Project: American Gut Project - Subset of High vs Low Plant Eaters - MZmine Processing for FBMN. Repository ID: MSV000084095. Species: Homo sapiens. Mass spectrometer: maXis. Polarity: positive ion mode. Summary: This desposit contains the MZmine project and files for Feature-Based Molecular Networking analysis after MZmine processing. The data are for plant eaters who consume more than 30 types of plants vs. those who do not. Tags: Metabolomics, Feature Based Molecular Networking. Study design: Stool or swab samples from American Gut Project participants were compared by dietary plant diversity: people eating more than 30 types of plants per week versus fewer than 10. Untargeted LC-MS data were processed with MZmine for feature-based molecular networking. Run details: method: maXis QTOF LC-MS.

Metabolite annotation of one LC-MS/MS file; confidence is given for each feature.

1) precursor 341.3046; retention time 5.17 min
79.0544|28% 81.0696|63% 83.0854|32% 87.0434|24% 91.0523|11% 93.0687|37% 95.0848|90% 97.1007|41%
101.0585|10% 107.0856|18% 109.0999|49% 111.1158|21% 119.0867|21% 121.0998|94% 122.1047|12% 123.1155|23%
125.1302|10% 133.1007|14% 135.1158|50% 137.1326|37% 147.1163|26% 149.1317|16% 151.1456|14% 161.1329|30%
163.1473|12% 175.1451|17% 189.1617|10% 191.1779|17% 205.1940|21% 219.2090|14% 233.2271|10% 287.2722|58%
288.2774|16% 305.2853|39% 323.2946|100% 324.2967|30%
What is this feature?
C21H41O3+; most likely C21H40O3 as [M+H]+. No structure assigned.
Structure candidates for C21H40O3 [M+H]+, most likely first: henicosa-12,15-diene-1,2,4-triol, CCCCCC=CCC=CCCCCCCCC(O)CC(O)CO (0.27) | henicosa-12,15-diene-1,2,3-triol, CCCCCC=CCC=CCCCCCCCCC(O)C(O)CO (0.05) | other (0.68)

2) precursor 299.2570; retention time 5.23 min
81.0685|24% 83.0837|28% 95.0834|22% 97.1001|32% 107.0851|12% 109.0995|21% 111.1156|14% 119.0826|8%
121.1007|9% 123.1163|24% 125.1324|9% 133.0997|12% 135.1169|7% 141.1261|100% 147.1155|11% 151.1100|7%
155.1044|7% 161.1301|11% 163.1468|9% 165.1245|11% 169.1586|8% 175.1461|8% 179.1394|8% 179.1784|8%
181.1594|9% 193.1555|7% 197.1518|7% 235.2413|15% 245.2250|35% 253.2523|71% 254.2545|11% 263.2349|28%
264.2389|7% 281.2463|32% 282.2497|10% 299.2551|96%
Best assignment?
Assigned ions: 253.2523 C17H33O+, 141.1261 C9H17O+. The ion is C18H35O3+. Likely class: Fatty Acyls.

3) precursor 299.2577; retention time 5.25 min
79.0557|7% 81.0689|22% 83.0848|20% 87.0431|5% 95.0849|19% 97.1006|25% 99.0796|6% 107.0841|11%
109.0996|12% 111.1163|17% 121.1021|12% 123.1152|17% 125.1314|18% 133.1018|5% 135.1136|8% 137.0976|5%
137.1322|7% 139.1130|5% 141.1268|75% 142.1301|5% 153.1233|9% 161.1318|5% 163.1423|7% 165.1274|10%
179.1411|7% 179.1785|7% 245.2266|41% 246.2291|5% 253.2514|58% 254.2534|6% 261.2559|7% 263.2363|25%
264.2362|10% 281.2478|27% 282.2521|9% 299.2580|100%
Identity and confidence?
Peaks explained: 281.2478 C18H33O2+, 263.2363 C18H31O+, 253.2514 C17H33O+, 245.2266 C18H29+, 141.1268 C9H17O+, 97.1006 C7H13+. The ion is C18H35O3+.

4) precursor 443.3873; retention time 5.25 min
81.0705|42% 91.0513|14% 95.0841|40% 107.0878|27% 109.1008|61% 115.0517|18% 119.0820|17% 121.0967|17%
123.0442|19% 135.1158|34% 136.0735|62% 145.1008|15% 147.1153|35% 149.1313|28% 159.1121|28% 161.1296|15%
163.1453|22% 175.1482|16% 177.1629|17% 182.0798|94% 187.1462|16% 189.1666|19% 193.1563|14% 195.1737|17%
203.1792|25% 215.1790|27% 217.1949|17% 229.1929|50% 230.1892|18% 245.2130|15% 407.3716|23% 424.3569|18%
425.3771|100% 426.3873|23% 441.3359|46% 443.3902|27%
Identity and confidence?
Fragments: 425.3771 C30H49O+, 229.1929 C17H25+, 109.1008 C8H13+, 81.0705 C6H9+. The ion is C30H51O2+.
Structure candidates for C30H52O3 [M+H-H2O]+, most likely first: Protopanaxadiol, CC(C)=CCCC(C)(O)C1CCC2(C)C1C(O)CC1C3(C)CCC(O)C(C)(C)C3CCC12C (0.26) | other (0.74)

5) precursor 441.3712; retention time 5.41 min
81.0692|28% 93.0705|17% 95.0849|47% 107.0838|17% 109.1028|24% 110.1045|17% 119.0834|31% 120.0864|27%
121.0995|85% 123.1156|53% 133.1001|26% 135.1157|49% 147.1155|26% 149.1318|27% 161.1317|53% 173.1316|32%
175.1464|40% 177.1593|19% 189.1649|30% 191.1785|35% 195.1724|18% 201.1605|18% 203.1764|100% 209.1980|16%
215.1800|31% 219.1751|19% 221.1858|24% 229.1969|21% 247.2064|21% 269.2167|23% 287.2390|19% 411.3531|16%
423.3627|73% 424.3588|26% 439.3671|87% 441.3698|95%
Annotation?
Peaks explained: 203.1764 C15H23+, 161.1317 C12H17+, 135.1157 C10H15+, 123.1156 C9H15+, 121.0995 C9H13+, 95.0849 C7H11+. The ion is C30H49O2+.

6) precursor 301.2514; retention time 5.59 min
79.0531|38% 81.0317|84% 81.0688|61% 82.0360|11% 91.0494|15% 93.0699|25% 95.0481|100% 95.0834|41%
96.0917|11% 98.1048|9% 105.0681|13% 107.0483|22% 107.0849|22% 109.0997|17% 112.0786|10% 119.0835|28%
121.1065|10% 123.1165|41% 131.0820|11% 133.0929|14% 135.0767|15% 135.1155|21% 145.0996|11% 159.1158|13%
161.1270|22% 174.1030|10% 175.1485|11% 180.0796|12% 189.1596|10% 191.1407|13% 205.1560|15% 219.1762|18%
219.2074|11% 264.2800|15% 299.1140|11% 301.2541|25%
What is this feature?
Main product ions: 123.1165 C9H15+, 95.0481 C6H7O+, 81.0688 C6H9+, 81.0317 C5H5O+. The ion is C21H33O+.
Structure candidates for C21H32O [M+H]+, most likely first: 2-[(1E,8Z,11Z)-heptadeca-1,8,11-trienyl]furan, CCCCCC=CCC=CCCCCCC=Cc1ccco1 (0.19) | other (0.81)

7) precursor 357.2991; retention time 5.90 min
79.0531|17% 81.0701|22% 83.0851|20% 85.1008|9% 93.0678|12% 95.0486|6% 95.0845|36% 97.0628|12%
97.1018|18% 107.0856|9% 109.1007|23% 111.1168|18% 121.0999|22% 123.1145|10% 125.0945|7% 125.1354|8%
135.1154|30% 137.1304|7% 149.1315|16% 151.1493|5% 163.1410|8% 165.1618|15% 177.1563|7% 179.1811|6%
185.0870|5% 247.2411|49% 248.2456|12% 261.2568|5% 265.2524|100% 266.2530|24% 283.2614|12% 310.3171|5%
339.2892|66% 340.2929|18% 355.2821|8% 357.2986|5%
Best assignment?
Fragment formulas: 339.2892 C21H39O3+, 265.2524 C18H33O+, 247.2411 C18H31+. C21H40O4, seen as [M+H]+: MG 18:1. Belongs to monoacylglycerol.

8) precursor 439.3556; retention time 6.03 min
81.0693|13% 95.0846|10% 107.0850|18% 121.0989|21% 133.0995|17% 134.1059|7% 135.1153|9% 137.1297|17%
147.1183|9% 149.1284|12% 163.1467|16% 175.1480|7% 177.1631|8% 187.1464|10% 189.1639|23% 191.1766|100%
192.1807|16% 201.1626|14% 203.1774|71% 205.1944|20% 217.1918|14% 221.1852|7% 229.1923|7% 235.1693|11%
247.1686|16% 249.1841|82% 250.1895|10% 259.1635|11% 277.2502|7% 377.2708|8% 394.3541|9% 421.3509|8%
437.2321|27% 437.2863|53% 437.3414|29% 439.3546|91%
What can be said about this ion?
Fragments: 249.1841 C16H25O2+, 203.1774 C15H23+, 191.1766 C14H23+. The ion is C30H47O2+. Likely class: Prenol lipids.

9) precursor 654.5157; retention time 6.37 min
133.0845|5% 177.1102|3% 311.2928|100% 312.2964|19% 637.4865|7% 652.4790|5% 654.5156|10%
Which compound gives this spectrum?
Assigned ions: 637.4865 C34H69O10+, 311.2928 C20H39O2+. C34H72NO10+; most likely C34H68O10 as [M+NH4]+. No structure assigned. Likely class: Fatty Acyls.
Structure candidates for C34H68O10 [M+NH4]+, most likely first: CCCCCCCCCCCCCCCCCC(=O)OCCOCCOCCOCCOCCOCCOCCOCCO (0.57) | other (0.43)

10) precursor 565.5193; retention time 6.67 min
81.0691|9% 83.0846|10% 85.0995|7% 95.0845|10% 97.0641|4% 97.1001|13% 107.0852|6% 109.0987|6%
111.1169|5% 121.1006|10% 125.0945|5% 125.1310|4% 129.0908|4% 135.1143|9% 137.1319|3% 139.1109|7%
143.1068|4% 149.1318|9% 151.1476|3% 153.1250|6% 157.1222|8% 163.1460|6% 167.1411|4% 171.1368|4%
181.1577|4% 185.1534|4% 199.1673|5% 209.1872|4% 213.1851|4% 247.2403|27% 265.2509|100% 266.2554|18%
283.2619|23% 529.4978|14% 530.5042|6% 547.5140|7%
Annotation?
Main product ions: 265.2509 C18H33O+, 247.2403 C18H31+. The ion is C36H69O4+.

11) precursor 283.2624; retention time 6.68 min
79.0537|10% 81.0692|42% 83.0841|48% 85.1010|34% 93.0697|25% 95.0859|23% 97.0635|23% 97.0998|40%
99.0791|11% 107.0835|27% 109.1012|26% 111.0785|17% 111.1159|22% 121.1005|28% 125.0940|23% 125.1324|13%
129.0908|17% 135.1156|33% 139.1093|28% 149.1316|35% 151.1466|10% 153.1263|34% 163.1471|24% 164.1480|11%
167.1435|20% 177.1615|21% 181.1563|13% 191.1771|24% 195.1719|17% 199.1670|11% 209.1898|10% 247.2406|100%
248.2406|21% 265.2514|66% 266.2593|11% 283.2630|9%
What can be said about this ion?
Fragment formulas: 265.2514 C18H33O+, 247.2406 C18H31+. Level 3: C18H34O2 | [M+H]+ | FA 18:1 or isomer. The chain is known only by its carbons and double bonds.

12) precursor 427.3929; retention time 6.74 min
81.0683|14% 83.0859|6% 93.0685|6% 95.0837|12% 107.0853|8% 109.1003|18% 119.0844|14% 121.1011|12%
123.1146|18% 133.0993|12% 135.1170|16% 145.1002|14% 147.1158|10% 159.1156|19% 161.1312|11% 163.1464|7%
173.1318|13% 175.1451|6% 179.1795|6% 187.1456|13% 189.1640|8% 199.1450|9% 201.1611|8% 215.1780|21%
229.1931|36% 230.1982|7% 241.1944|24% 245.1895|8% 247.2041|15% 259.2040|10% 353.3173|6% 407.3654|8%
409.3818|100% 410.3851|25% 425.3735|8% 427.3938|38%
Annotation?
Assigned ions: 409.3818 C30H49+, 241.1944 C18H25+, 229.1931 C17H25+, 215.1780 C16H23+. The ion is C30H51O+.

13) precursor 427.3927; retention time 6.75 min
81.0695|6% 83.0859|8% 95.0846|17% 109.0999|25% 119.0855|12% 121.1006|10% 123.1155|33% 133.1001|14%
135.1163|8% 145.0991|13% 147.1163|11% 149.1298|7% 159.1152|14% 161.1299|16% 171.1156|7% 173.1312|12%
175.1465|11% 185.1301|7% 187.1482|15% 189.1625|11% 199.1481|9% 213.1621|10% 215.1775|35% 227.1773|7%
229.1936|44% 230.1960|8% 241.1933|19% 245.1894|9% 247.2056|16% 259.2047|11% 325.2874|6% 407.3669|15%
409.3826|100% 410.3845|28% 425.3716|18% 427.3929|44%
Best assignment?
The ion is C30H51O+.

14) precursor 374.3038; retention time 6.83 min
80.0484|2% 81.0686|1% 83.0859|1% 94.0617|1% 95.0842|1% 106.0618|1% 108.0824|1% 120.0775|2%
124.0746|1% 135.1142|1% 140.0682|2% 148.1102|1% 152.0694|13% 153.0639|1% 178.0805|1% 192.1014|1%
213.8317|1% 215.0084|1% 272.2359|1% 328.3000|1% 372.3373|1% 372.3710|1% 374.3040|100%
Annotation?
Fragment formulas: 152.0694 C8H10NO2+, 140.0682 C7H10NO2+, 80.0484 C5H6N+. The ion is C24H40NO2+.

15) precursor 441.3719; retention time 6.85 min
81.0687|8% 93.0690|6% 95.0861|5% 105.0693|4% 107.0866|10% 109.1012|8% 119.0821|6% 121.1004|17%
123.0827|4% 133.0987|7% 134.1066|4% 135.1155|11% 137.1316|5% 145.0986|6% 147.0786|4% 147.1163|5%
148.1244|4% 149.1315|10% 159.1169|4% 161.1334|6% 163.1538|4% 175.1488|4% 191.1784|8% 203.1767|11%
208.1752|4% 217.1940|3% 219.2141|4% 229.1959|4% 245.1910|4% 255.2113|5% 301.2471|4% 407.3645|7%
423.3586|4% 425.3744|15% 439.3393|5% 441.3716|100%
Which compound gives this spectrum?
Main product ions: 203.1767 C15H23+, 135.1155 C10H15+, 121.1004 C9H13+. The ion is C30H49O2+. Likely class: Prenol lipids.

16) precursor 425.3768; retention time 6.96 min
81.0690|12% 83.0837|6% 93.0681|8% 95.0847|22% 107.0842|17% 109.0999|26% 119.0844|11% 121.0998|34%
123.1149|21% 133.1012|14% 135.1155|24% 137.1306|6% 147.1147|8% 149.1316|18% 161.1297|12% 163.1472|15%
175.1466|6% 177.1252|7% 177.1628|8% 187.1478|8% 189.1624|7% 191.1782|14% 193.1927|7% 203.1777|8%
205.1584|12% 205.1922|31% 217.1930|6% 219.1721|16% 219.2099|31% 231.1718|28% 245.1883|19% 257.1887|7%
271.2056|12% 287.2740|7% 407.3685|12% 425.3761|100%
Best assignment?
Peaks explained: 231.1718 C16H23O+, 219.2099 C16H27+, 205.1922 C15H25+, 135.1155 C10H15+, 121.0998 C9H13+, 109.0999 C8H13+. C30H49O+; most likely C30H48O as [M+H]+. No structure assigned. Likely class: Prenol lipids.

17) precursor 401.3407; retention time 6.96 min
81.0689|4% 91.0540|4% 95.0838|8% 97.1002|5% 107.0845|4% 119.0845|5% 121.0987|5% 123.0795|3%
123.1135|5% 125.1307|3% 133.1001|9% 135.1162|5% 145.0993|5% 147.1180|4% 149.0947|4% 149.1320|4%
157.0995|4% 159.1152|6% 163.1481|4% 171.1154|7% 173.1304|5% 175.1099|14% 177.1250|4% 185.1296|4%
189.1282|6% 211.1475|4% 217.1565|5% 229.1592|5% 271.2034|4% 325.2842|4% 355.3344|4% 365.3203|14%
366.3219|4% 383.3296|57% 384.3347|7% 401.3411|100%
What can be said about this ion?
Fragments: 383.3296 C27H43O+, 365.3203 C27H41+, 175.1099 C12H15O+. The ion is C27H45O2+. Likely class: Steroids and steroid derivatives.

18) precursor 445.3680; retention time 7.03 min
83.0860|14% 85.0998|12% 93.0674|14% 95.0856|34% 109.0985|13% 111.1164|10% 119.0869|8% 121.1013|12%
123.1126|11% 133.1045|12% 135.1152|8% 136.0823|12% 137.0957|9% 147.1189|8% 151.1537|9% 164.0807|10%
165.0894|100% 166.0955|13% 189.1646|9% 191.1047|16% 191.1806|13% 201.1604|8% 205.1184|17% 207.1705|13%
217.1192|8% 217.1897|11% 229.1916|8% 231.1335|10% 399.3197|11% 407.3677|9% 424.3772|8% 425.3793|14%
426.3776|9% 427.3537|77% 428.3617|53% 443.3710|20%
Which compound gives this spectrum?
Fragment formulas: 427.3537 C29H47O2+, 191.1047 C12H15O2+, 165.0894 C10H13O2+, 95.0856 C7H11+. The ion is C29H49O3+.
